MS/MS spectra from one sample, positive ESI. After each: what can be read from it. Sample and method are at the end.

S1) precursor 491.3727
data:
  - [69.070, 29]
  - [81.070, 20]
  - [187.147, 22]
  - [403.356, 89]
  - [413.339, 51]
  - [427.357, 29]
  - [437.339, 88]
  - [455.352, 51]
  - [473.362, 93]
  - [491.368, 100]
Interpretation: No confident match or formula.

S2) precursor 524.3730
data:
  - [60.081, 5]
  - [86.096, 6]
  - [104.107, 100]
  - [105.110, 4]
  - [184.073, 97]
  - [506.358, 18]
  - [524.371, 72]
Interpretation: Lipid: LPC 18:0 (C26H54NO7P, [M+H]+).
Peaks: 60.081: C3H10N+; 86.096: C5H12N+; 104.107: C5H14NO+; 184.073: C5H15NO4P+; 506.358: C26H53NO6P+ (loss of H2O); 524.371: C26H55NO7P+ (precursor)

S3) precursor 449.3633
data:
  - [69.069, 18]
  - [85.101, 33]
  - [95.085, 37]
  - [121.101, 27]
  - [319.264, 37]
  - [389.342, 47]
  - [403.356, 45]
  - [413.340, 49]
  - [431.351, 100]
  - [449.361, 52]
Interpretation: Ion formula C28H49O4+; adduct and structure open.
Peaks: 69.069: C5H9+; 85.101: C6H13+; 95.085: C7H11+; 121.101: C9H13+; 319.264: C21H35O2+; 389.342: C26H45O2+ (loss of C2H4O2); 403.356: C27H47O2+ (loss of CH2O2); 413.340: C28H45O2+ (loss of 2 H2O); 431.351: C28H47O3+ (loss of H2O); 449.361: C28H49O4+ (precursor)

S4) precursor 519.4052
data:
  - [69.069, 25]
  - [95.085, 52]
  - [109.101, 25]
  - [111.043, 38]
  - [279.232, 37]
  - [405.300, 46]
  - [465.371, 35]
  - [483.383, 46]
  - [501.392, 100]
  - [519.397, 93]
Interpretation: Not annotated.

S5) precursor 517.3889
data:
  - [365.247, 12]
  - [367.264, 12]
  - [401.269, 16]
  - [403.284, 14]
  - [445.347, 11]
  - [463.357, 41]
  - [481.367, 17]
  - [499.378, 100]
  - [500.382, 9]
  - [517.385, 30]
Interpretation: The ion is best explained as C32H53O5+.
Peaks: 401.269: C25H37O4+; 403.284: C25H39O4+; 445.347: C32H45O+ (loss of H8O4); 463.357: C32H47O2+ (loss of 3 H2O); 481.367: C32H49O3+ (loss of 2 H2O); 499.378: C32H51O4+ (loss of H2O); 517.385: C32H53O5+ (precursor)

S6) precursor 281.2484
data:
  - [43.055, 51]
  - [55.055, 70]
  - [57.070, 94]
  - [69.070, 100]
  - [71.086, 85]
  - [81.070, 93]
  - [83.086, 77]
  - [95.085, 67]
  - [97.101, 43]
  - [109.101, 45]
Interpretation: Ion formula C18H33O2+; adduct and structure open. Class: Fatty Acyls.
Peaks: 43.055: C3H7+; 55.055: C4H7+; 57.070: C4H9+; 69.070: C5H9+; 71.086: C5H11+; 81.070: C6H9+; 83.086: C6H11+; 95.085: C7H11+; 97.101: C7H13+; 109.101: C8H13+

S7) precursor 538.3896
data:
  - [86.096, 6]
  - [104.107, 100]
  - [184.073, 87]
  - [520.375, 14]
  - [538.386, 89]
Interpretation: Fragments are those of a lysophosphatidylcholine. Mass fits LPC 19:0, C27H56NO7P, as [M+H]+.
Peaks: 86.096: C5H12N+; 104.107: C5H14NO+; 184.073: C5H15NO4P+; 520.375: C27H55NO6P+ (loss of H2O); 538.386: C27H57NO7P+ (precursor)

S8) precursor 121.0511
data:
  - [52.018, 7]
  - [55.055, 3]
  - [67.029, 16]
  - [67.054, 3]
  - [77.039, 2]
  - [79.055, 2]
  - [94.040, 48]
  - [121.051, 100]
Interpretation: [M+H]+ of Purine (C5H4N4); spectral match. c1ncc2nc[nH]c2n1. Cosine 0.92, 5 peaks.
Peaks: 52.018: C3H2N+ (loss of C2H3N3); 67.029: C3H3N2+ (loss of C2H2N2); 94.040: C4H4N3+ (loss of HCN); 121.051: C5H5N4+ (precursor)

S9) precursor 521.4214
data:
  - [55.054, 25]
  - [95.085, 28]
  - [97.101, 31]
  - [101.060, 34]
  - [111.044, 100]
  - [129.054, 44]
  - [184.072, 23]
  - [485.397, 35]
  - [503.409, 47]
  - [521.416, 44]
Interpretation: Best ion formula, uncertain: C32H57O5+. Another ion of the same compound would help confirm this.
Peaks: 55.054: C4H7+; 95.085: C7H11+; 97.101: C7H13+; 101.060: C5H9O2+; 111.044: C6H7O2+; 129.054: C6H9O3+; 184.072: C9H12O4+•; 485.397: C32H53O3+ (loss of 2 H2O); 503.409: C32H55O4+ (loss of H2O); 521.416: C32H57O5+ (precursor)

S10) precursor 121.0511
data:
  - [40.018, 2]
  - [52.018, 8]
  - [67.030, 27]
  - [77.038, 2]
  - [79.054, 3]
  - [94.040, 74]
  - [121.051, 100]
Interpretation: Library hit: Purine; C5H4N4; [M+H]+; c1ncc2nc[nH]c2n1. No standard was run, so an isomer is possible. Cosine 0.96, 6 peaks.
Peaks: 40.018: C2H2N+ (loss of C3H3N3); 52.018: C3H2N+ (loss of C2H3N3); 67.030: C3H3N2+ (loss of C2H2N2); 94.040: C4H4N3+ (loss of HCN); 121.051: C5H5N4+ (precursor)

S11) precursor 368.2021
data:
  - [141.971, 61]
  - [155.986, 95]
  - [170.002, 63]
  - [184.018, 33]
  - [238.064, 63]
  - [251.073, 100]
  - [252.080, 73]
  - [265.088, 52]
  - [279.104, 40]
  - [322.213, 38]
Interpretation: Unknown.

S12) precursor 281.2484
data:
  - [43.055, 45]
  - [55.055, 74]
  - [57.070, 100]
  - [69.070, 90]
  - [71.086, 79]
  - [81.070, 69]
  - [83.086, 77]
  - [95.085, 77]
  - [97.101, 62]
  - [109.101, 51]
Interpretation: Ion formula C18H33O2+; adduct and structure open.
Peaks: 43.055: C3H7+; 55.055: C4H7+; 57.070: C4H9+; 69.070: C5H9+; 71.086: C5H11+; 81.070: C6H9+; 83.086: C6H11+; 95.085: C7H11+; 97.101: C7H13+; 109.101: C8H13+

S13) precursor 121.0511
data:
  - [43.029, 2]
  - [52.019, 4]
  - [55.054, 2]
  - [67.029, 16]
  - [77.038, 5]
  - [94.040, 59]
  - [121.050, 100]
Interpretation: C5H4N4, seen as [M+H]+. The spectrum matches Purine, c1ncc2nc[nH]c2n1 (MSI level 2). Belongs to Imidazopyrimidines. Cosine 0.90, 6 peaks.
Peaks: 52.019: C3H2N+ (loss of C2H3N3); 67.029: C3H3N2+ (loss of C2H2N2); 94.040: C4H4N3+ (loss of HCN); 121.050: C5H5N4+ (precursor)

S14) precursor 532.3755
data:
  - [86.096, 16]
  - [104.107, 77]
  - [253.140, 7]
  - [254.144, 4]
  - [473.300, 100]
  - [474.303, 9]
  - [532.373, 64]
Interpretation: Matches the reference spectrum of LPC O-18:0: C26H56NO6P, ion [M+Na]+. Branching and the place of the chain on the backbone are not determined. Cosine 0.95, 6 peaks.
Peaks: 86.096: C5H12N+; 104.107: C5H14NO+; 473.300: C23H47NaO6P+ (loss of C3H9N); 532.373: C26H56NNaO6P+ (precursor)

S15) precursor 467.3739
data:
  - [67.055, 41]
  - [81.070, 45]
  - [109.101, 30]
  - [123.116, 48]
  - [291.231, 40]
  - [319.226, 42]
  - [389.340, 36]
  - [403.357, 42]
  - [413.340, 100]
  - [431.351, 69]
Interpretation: Ion formula C28H51O5+; adduct and structure open.
Peaks: 67.055: C5H7+; 81.070: C6H9+; 109.101: C8H13+; 123.116: C9H15+; 291.231: C19H31O2+; 389.340: C26H45O2+ (loss of C2H6O3); 403.357: C27H47O2+ (loss of CH2O2 + H2O); 413.340: C28H45O2+ (loss of 3 H2O); 431.351: C28H47O3+ (loss of 2 H2O)

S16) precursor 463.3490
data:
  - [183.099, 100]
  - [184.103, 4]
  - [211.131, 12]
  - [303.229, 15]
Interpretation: Not annotated.

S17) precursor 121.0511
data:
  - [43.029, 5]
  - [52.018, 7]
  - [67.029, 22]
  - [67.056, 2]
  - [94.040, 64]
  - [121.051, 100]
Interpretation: Neutral formula C5H4N4 ([M+H]+); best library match Purine, SMILES c1ncc2nc[nH]c2n1. (Organoheterocyclic compounds > Imidazopyrimidines). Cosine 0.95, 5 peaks.
Peaks: 52.018: C3H2N+ (loss of C2H3N3); 67.029: C3H3N2+ (loss of C2H2N2); 94.040: C4H4N3+ (loss of HCN); 121.051: C5H5N4+ (precursor)

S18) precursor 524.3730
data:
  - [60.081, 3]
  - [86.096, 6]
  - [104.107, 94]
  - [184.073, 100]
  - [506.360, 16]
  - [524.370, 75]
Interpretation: Level 3: LPC 18:0 | C26H54NO7P | [M+H]+.
Peaks: 86.096: C5H12N+; 104.107: C5H14NO+; 184.073: C5H15NO4P+; 506.360: C26H53NO6P+ (loss of H2O); 524.370: C26H55NO7P+ (precursor)

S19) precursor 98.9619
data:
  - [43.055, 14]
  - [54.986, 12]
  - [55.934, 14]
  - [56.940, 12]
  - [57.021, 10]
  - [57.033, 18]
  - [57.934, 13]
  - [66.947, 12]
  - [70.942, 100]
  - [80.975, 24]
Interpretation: Not annotated.

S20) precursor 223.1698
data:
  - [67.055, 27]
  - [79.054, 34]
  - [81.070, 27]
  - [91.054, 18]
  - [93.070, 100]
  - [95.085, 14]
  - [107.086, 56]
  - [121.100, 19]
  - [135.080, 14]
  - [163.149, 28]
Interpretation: Ion formula C14H23O2+; adduct and structure open.
Peaks: 67.055: C5H7+; 79.054: C6H7+; 81.070: C6H9+; 91.054: C7H7+; 93.070: C7H9+; 95.085: C7H11+; 107.086: C8H11+; 121.100: C9H13+; 135.080: C9H11O+ (loss of C5H12O)

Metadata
Organism: Homo sapiens
Acquired on: 6545 Q-TOF LC/MS
Sample metadata: dose: 20 uL injection
Data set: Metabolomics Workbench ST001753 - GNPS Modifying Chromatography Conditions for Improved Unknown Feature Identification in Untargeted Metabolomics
